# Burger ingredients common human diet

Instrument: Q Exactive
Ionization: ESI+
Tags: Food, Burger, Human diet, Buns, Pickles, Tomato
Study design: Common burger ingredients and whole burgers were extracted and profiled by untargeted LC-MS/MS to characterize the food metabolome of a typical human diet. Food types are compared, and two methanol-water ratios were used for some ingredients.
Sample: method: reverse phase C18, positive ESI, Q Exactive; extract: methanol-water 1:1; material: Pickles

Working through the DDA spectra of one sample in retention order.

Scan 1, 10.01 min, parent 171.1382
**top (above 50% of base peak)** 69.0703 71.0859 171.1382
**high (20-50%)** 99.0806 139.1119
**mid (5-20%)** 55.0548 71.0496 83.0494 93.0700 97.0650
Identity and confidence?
Ion formula C10H19O2+; adduct and structure open.
Peaks: m/z 55.0548 C4H7+; m/z 69.0703 C5H9+; m/z 71.0496 C4H7O+; m/z 71.0859 C5H11+; m/z 83.0494 C5H7O+; m/z 93.0700 C7H9+; m/z 97.0650 C6H9O+; m/z 99.0806 C6H11O+; m/z 139.1119 C9H15O+; m/z 171.1382 C10H19O2+ (precursor)

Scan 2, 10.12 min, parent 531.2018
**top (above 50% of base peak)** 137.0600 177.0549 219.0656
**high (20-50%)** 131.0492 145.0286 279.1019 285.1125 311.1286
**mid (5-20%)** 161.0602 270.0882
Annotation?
Unassigned.

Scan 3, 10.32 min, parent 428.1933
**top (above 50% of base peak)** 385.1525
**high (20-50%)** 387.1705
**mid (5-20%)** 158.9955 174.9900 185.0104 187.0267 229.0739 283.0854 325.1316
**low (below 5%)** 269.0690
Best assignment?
Unassigned.

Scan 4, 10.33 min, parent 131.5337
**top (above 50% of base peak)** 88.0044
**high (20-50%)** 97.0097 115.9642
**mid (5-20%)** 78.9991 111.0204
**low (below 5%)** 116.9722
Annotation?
Unknown.

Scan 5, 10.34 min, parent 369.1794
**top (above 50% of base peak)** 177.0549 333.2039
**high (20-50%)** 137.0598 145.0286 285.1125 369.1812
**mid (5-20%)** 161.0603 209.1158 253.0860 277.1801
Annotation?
No confident match or formula.
